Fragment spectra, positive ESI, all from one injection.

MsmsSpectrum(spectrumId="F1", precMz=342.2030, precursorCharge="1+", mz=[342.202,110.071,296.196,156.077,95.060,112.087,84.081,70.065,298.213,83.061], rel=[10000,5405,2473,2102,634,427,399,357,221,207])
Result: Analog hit: a known compound | CCCCCCCCC(=O)NC(Cc1c[nH]cn1)C(=O)O | [M+H]+ | delta +46.0055 | +CH2O2. Ion C16H28N3O5+, neutral C16H27N3O5. The scaffold is a hypothesis. Retention time: 0.6 min.
Assigned peaks: 342.202 = C16H28N3O5+ precursor | 298.213 = C15H28N3O3+ (loss of CO2) | 296.196 = C15H26N3O3+ (loss of CH2O2) | 156.077 = C6H10N3O2+ | 112.087 = C5H10N3+ | 110.071 = C5H8N3+ | 95.060 = C5H7N2+ | 84.081 = C5H10N+ | 83.061 = C4H7N2+ | 70.065 = C4H8N+

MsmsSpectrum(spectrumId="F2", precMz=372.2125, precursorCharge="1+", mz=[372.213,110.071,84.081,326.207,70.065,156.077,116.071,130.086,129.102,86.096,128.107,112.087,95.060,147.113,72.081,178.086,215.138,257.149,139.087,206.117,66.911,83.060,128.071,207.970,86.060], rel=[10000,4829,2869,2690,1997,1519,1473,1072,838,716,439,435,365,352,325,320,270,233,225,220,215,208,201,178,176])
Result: Composition C17H30N3O6+; not identified further. Likely class: Carboxylic acids and derivatives. Retention time: 0.6 min.
Assigned peaks: 372.213 = C17H30N3O6+ precursor | 326.207 = C16H28N3O4+ (loss of CH2O2) | 257.149 = C12H21N2O4+ | 215.138 = C10H19N2O3+ | 206.117 = C12H16NO2+ | 178.086 = C10H12NO2+ | 156.077 = C6H10N3O2+ | 147.113 = C6H15N2O2+ | 139.087 = C7H11N2O+ | 130.086 = C6H12NO2+ | 129.102 = C6H13N2O+ | 128.107 = C7H14NO+ | 128.071 = C6H10NO2+ | 116.071 = C5H10NO2+ | 112.087 = C5H10N3+ | 110.071 = C5H8N3+ | 95.060 = C5H7N2+ | 86.096 = C5H12N+ | 84.081 = C5H10N+ | 83.060 = C4H7N2+ | 72.081 = C4H10N+ | 70.065 = C4H8N+

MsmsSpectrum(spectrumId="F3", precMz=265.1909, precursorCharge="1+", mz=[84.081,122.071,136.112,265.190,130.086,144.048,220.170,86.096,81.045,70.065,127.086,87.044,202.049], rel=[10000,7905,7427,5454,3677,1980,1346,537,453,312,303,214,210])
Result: Composition C15H25N2O2+; not identified further. Likely class: Carboxylic acids and derivatives. Retention time: 0.6 min.
Assigned peaks: 265.190 = C15H25N2O2+ precursor | 220.170 = C14H22NO+ (loss of CH3NO) | 136.112 = C9H14N+ | 130.086 = C6H12NO2+ | 86.096 = C5H12N+ | 84.081 = C5H10N+ | 81.045 = C4H5N2+

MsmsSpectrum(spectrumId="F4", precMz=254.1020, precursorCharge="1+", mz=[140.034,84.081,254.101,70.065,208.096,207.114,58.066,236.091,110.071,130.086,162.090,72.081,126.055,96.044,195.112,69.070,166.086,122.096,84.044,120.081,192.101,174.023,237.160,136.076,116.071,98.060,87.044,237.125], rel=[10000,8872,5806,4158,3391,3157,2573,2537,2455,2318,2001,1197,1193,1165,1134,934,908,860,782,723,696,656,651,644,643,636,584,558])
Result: Ion C12H16NO5+, likely [M+H]+ of C12H15NO5; structure open. Retention time: 0.6 min.
Possible structures for C12H15NO5 [M+H]+ (probability): 3-methyl-2-[(6-oxopyran-3-carbonyl)amino]pentanoic acid, CCC(C)C(NC(=O)c1ccc(=O)oc1)C(=O)O: 0.09 | CCC(C)C(C(=O)O)n1cc(C(=O)O)ccc1=O: 0.08 | none of these: 0.83
Assigned peaks: 254.101 = C12H16NO5+ precursor | 236.091 = C12H14NO4+ (loss of H2O) | 208.096 = C11H14NO3+ (loss of CH2O2) | 192.101 = C11H14NO2+ (loss of CH2O3) | 166.086 = C9H12NO2+ (loss of C3H4O3) | 162.090 = C10H12NO+ (loss of C2H4O4) | 140.034 = C6H6NO3+ | 136.076 = C8H10NO+ | 130.086 = C6H12NO2+ | 126.055 = C6H8NO2+ | 122.096 = C8H12N+ | 120.081 = C8H10N+ | 116.071 = C5H10NO2+ | 98.060 = C5H8NO+ | 96.044 = C5H6NO+ | 87.044 = C4H7O2+ | 84.081 = C5H10N+ | 84.044 = C4H6NO+ | 72.081 = C4H10N+ | 70.065 = C4H8N+ | 69.070 = C5H9+ | 58.066 = C3H8N+

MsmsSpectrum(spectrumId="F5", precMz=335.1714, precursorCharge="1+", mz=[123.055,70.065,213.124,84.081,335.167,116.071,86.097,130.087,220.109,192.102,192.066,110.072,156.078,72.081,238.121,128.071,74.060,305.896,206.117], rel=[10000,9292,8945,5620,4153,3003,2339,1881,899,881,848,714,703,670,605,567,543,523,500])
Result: Ion C16H23N4O4+, likely [M+H]+ of C16H22N4O4; structure open. Likely class: Carboxylic acids and derivatives. Retention time: 0.6 min.
Possible structures for C16H22N4O4 [M+H]+ (probability): O=C(O)C1CCCN1C(=O)C1CCCN1C(=O)CCc1cnc[nH]1 (in silico): 0.22 | none of these: 0.78
Assigned peaks: 220.109 = C11H14N3O2+ | 213.124 = C10H17N2O3+ | 206.117 = C12H16NO2+ | 192.102 = C11H14NO2+ | 192.066 = C10H10NO3+ | 130.087 = C6H12NO2+ | 128.071 = C6H10NO2+ | 123.055 = C6H7N2O+ | 116.071 = C5H10NO2+ | 110.072 = C5H8N3+ | 86.097 = C5H12N+ | 84.081 = C5H10N+ | 74.060 = C3H8NO+ | 72.081 = C4H10N+ | 70.065 = C4H8N+

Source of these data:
Organism: Mus musculus
Instrument: Q Exactive
Preparation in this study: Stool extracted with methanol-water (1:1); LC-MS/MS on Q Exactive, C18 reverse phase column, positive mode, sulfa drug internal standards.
Material: stool
Method: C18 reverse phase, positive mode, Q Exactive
Latitude and longitude as deposited: 42.06 N, 87.67 W
Strain: C57BL/6N
Time: post stress
Treatment: MV
Sleep: ad libitum
Extract: methanol-water (1:1)
Data set: ONR Primary - Stool
